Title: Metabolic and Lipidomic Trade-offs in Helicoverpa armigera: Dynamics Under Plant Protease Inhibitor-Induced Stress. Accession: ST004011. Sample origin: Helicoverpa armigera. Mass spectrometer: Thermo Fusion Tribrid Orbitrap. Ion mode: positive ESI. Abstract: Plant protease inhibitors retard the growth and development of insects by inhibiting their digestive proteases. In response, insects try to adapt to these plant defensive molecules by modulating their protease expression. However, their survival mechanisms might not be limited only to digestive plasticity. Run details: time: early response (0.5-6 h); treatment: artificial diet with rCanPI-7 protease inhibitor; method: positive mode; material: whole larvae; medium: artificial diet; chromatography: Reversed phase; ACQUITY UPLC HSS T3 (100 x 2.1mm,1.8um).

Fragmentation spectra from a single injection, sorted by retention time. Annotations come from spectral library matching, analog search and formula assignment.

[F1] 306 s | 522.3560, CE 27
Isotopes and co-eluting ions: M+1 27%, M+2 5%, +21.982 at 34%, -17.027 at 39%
m/z 104.1064  10 C5H14NO+; 184.0721  100 C5H15NO4P+; 504.3412  3; 522.3513  5 precursor.
What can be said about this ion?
Composition C26H53NO7P+; not identified further. Class: Glycerophospholipids.

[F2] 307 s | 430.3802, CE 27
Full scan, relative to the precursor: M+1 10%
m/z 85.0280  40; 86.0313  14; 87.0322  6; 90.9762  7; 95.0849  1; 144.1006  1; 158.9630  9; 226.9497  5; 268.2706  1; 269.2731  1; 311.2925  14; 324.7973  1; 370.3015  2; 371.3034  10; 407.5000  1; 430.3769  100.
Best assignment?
No annotation.

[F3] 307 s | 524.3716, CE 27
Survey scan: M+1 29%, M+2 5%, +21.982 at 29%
m/z 86.0960  2; 104.1065  27 C5H14NO+; 184.0722  100 C5H15NO4P+; 506.3575  8 C26H53NO6P+; 524.3679  16 precursor.
What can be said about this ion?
lysophosphatidylcholine; LPC 18:0; C26H54NO7P; [M+H]+. The spectrum gives chain length, not branching or attachment site.

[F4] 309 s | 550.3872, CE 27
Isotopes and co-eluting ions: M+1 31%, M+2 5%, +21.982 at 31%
m/z 184.0721  100 C5H15NO4P+; 550.3836  2 precursor.
What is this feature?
Composition C28H57NO7P+; not identified further. Class: Glycerophospholipids.

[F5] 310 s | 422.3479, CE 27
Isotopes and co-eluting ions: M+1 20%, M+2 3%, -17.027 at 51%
m/z 75.0437  9 C3H7O2+; 81.0692  4 C6H9+; 83.0852  5 C6H11+; 85.1005  4; 95.0851  8 C7H11+; 97.1005  4 C7H13+; 109.1006  8 C8H13+; 123.1162  5 C9H15+; 125.1314  2; 131.0695  13 C6H11O3+; 137.1315  3; 149.0797  2; 239.2353  20; 257.2459  2; 313.2715  100 C19H37O3+; 387.3078  46 C22H43O5+.
Annotation?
Ion C22H48NO6+, likely [M+NH4]+ of C22H44O6; structure open. Class: Glycerolipids.
Possible structures for C22H44O6 [M+NH4]+ (probability): [3-(2,3-dihydroxypropoxy)-2-hydroxypropyl] hexadecanoate, CCCCCCCCCCCCCCCC(=O)OCC(O)COCC(O)CO, p=0.44 | CC(C)CCCCCCCCCCCCC(=O)OCC(O)COCC(O)CO, p=0.05 | [2-(2,3-dihydroxypropoxy)-3-hydroxypropyl] hexadecanoate, CCCCCCCCCCCCCCCC(=O)OCC(CO)OCC(O)CO, p=0.04 | CCCCCCCCCCCCCCCC(=O)OC(CO)COCC(O)CO (in silico), p=0.03 | none of these, p=0.44

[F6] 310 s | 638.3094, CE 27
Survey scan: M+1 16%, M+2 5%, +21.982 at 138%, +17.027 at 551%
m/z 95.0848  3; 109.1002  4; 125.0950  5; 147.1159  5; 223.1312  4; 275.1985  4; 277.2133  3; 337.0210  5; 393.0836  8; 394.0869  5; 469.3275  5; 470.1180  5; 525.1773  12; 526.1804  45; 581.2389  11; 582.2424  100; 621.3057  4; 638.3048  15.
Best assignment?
Not annotated.

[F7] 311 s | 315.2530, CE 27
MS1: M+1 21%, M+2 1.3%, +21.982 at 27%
m/z 81.0695  11 C6H9+; 83.0487  2 C5H7O+; 93.0695  7 C7H9+; 95.0851  5 C7H11+; 97.0643  6 C6H9O+; 97.1007  6 C7H13+; 107.0850  5 C8H11+; 111.1163  7 C8H15+; 121.1005  60 C9H13+; 131.0847  6 C10H11+; 139.1109  100 C9H15O+; 149.0952  15 C10H13O+; 157.1214  13 C9H17O2+ from *CCCCC(=O)OCCCC; 167.1056  8 C10H15O2+; 185.1161  32 C10H17O3+; 203.1265  90 C10H19O4+; 259.1888  9 C14H27O4+ from *OC(=O)CCCCCCCCC(=O)OCCCC.
What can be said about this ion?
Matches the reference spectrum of Dibutyl sebacate. Formula C18H34O4, ion [M+H]+, structure CCCCOC(=O)CCCCCCCCC(=O)OCCCC. Belongs to Fatty Acyls.

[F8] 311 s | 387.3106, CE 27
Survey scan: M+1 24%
m/z 75.0437  93 C3H7O2+; 81.0695  51 C6H9+; 83.0852  47 C6H11+; 85.1007  46 C6H13+; 87.0434  9 C4H7O2+; 95.0850  100 C7H11+; 97.1005  25 C7H13+; 102.0906  24; 109.1005  60 C8H13+; 123.1159  28 C9H15+; 131.0694  53 C6H11O3+; 137.1317  13 C10H17+; 177.0129  9; 239.2351  32 C16H31O+; 304.2280  9; 312.2958  26; 313.2725  20 C19H37O3+; 328.8329  12.
Which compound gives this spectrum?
Composition C22H43O5+; not identified further.

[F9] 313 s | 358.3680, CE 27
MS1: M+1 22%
m/z 88.0753  1; 106.0858  1; 340.3556  2 C22H46NO+; 358.3654  100 precursor.
Identity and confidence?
Composition C22H48NO2+; not identified further.

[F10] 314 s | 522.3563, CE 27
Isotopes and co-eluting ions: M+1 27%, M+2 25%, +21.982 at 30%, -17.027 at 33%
m/z 104.1064  10 C5H14NO+; 184.0721  100 C5H15NO4P+; 504.3410  4; 522.3518  4 precursor.
What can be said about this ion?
Fragments are those of a lysophosphatidylcholine. Mass fits LPC 18:1, C26H52NO7P, as [M+H]+.

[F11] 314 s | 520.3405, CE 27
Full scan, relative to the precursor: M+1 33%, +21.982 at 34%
m/z 104.1064  7 C5H14NO+; 133.1004  4; 184.0720  100 C5H15NO4P+; 502.3255  3; 520.3350  3 precursor.
What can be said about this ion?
Level 3: LPC 18:2 | C26H50NO7P | [M+H]+.

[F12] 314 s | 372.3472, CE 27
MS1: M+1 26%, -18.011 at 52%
m/z 88.0752  100 C4H10NO+; 106.0857  29 C4H12NO2+; 311.2922  70 C20H39O2+; 372.3445  41 precursor.
What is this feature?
Ion C22H46NO3+, likely [M+H]+ of C22H45NO3; structure open. Class: Fatty Acyls.
Possible structures for C22H45NO3 [M+H]+ (probability): N,N-bis(2-hydroxyethyl)octadecanamide, CCCCCCCCCCCCCCCCCC(=O)N(CCO)CCO, p=0.28 | 2-(2-hydroxyethylamino)ethyl octadecanoate, CCCCCCCCCCCCCCCCCC(=O)OCCNCCO, p=0.24 | none of these, p=0.48

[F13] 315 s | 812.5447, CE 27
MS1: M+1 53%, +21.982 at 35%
m/z 86.0958  3; 184.0721  100 C5H15NO4P+; 794.5291  6 C44H77NO9P+.
Which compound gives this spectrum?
Composition C44H79NO10P+; not identified further. Class: Glycerophospholipids.

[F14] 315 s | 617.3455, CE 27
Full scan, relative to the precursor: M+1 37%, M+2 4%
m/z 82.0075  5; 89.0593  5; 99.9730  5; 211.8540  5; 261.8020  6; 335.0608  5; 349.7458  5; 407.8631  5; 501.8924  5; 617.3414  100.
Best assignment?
No confident match or formula.

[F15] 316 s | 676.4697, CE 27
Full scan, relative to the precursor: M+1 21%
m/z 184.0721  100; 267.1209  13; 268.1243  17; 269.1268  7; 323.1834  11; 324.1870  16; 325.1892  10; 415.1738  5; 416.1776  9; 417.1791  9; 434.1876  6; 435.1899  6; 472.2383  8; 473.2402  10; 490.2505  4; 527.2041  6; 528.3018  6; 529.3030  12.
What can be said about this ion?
No confident match or formula.

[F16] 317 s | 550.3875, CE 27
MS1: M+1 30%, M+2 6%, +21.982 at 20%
m/z 184.0721  100 C5H15NO4P+; 532.3752  2; 550.3848  3 precursor.
Best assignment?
Lipid LPC 20:1 (C28H56NO7P, [M+H]+); chains and positions are not fixed.

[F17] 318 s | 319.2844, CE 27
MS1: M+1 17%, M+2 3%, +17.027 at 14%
m/z 79.0537  9 C6H7+; 81.0693  12 C6H9+; 83.0849  27 C6H11+; 85.0643  15 C5H9O+; 85.1008  52 C6H13+; 89.0591  10; 91.0535  7 C7H7+; 95.0618  8; 97.1004  17 C7H13+; 99.0435  14 C5H7O2+; 103.0748  100 C5H11O2+; 109.0642  17 C7H9O+; 109.1004  12 C8H13+; 127.0747  8 C7H11O2+; 133.1004  60 C10H13+; 147.0794  35; 149.0949  29; 165.0900  9.
Annotation?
Tentative composition C18H39O4+.

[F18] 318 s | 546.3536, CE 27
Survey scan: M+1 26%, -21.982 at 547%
m/z 86.0960  8 C5H12N+; 104.1064  64 C5H14NO+; 146.9809  14 C2H5NaO4P+; 341.3028  9 C21H41O3+; 487.2763  100 C23H45NaO7P+; 546.3496  21 precursor.
What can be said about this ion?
Composition C26H54NNaO7P+; not identified further. Class: Glycerophospholipids.

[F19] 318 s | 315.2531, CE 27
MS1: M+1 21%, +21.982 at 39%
m/z 81.0695  12 C6H9+; 93.0694  6 C7H9+; 95.0851  6 C7H11+; 97.0643  7 C6H9O+; 97.1007  6 C7H13+; 107.0850  5 C8H11+; 111.1163  7 C8H15+; 119.0848  2 C9H11+; 121.1005  58 C9H13+; 131.0848  6 C10H11+; 139.1109  100 C9H15O+; 149.0951  14 C10H13O+; 157.1213  13 C9H17O2+ from *CCCCC(=O)OCCCC; 167.1055  7 C10H15O2+; 185.1160  30 C10H17O3+; 203.1264  90 C10H19O4+; 259.1886  8 C14H27O4+ from *OC(=O)CCCCCCCCC(=O)OCCCC.
What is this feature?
[M+H]+ of Dibutyl sebacate (C18H34O4); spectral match. C(CC)COC(=O)CCCCCCCCC(=O)OCCCC. Belongs to Lipids and lipid-like molecules > Fatty Acyls.

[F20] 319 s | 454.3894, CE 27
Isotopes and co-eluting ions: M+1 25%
m/z 85.0280  44 C4H5O2+; 144.1013  2 C7H14NO2+; 157.0483  1; 239.1468  1; 255.1571  1; 269.1728  2 C15H25O4+; 275.2717  2; 283.1878  1; 293.2826  2 C20H37O+; 297.2036  2 C17H29O4+; 311.2193  2 C18H31O4+; 395.3135  4 C24H43O4+; 454.3862  100 precursor.
Identity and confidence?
CAR 20:1, C27H51NO4, [M+H]+; acylcarnitine by its class-specific fragments. The chain is known only by its carbons and double bonds.

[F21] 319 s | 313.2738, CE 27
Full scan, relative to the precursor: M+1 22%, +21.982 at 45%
m/z 81.0695  75 C6H9+; 83.0851  62 C6H11+; 85.1009  26 C6H13+; 95.0850  100 C7H11+; 97.1007  77 C7H13+; 109.1007  74 C8H13+; 111.1162  41 C8H15+; 121.1006  51 C9H13+; 123.1160  55 C9H15+; 127.1110  37 C8H15O+; 133.1003  32 C10H13+; 137.1318  26 C10H17+; 141.1266  48 C9H17O+; 161.1312  37 C12H17+; 175.1472  30; 245.2242  43 C18H29+; 263.2346  31 C18H31O+; 313.2724  27 precursor.
What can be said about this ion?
Composition C19H37O3+; not identified further. Class: Fatty Acyls. Possibly formed in the source.

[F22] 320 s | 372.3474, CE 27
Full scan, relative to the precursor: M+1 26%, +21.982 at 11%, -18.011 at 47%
m/z 88.0752  100 C4H10NO+; 106.0857  27 C4H12NO2+; 311.2923  65 C20H39O2+; 372.3448  42 precursor.
Annotation?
Ion C22H46NO3+, likely [M+H]+ of C22H45NO3; structure open. Class: Fatty Acyls.
Possible structures for C22H45NO3 [M+H]+ (probability): N,N-bis(2-hydroxyethyl)octadecanamide, CCCCCCCCCCCCCCCCCC(=O)N(CCO)CCO, p=0.28 | 2-(2-hydroxyethylamino)ethyl octadecanoate, CCCCCCCCCCCCCCCCCC(=O)OCCNCCO, p=0.24 | none of these, p=0.48

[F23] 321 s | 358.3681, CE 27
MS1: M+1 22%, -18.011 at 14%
m/z 88.0750  1; 106.0854  1; 340.3554  2 C22H46NO+; 358.3653  100 precursor.
Annotation?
Composition C22H48NO2+; not identified further.

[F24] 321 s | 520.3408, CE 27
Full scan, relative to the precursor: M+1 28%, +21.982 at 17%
m/z 104.1064  6 C5H14NO+; 133.1003  9 C10H13+; 184.0721  100 C5H15NO4P+; 207.0769  3; 502.3267  2; 520.3348  4 precursor.
Best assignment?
Level 3: LPC 18:2 | C26H50NO7P | [M+H]+.

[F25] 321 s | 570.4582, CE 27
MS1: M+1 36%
m/z 87.0436  3; 89.0593  83 C4H9O2+; 129.1145  3; 133.0852  100 C6H13O3+; 148.8272  3; 148.8373  6; 148.8478  9; 148.8592  6; 148.8785  3; 163.9067  3; 177.1111  39 C8H17O4+; 221.1369  7 C10H21O5+; 276.7252  3; 283.1731  7 C12H27O7+; 327.1989  3; 371.2252  41 C16H35O9+; 377.9371  3; 517.9393  3.
Identity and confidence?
Ion C29H64NO9+, likely [M+NH4]+ of C29H60O9; structure open. Class: Organooxygen compounds.
Possible structures for C29H60O9 [M+NH4]+ (probability): CCCCCCCCCCCC(C)OCCOCCOCCOCCOCCOCCOCCOCCO, p=0.26 | CCCCCCCCCCCCCOCCOCCOCCOCCOCCOCCOCCOCCO, p=0.14 | CCCCCCCCCCC(CC)OCCOCCOCCOCCOCCOCCOCCOCCO (in silico), p=0.04 | CCCCCCC(CCCCCC)OCCOCCOCCOCCOCCOCCOCCOCCO (in silico), p=0.03 | none of these, p=0.53

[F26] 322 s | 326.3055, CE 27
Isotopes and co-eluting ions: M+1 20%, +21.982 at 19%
m/z 81.0696  25 C6H9+; 83.0853  29 C6H11+; 95.0851  40 C7H11+; 97.1009  31 C7H13+; 109.1008  24 C8H13+; 121.1008  23 C9H13+; 123.1165  18 C9H15+; 128.9560  19; 130.0556  20; 135.1165  22 C10H15+; 155.1216  18; 156.9141  19; 166.0226  17; 265.8491  20; 280.2451  20; 308.2937  65 C20H38NO+; 309.2765  100 C20H37O2+; 326.3031  80 precursor.
What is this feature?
Lipid NAE 18:1 (C20H39NO2, [M+H]+); chains and positions are not fixed.

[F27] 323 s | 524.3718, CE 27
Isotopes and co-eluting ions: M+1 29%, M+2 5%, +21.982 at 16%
m/z 86.0960  3; 104.1065  51 C5H14NO+; 184.0722  100 C5H15NO4P+; 341.3028  2; 506.3576  15 C26H53NO6P+; 524.3679  28 precursor.
What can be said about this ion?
lysophosphatidylcholine; LPC 18:0; C26H54NO7P; [M+H]+.

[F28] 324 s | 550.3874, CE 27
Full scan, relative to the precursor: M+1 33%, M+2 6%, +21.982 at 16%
m/z 86.0960  4; 104.1064  44 C5H14NO+; 184.0721  100 C5H15NO4P+; 532.3728  11 C28H55NO6P+; 550.3832  22 precursor.
Best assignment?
Level 3: LPC 20:1 | C28H56NO7P | [M+H]+.

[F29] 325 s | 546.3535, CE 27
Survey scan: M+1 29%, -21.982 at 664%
m/z 86.0960  7 C5H12N+; 104.1064  63 C5H14NO+; 146.9808  18 C2H5NaO4P+; 341.3025  9 C21H41O3+; 487.2762  100 C23H45NaO7P+; 546.3494  23 precursor.
What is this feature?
Composition C26H54NNaO7P+; not identified further. Class: Glycerophospholipids.
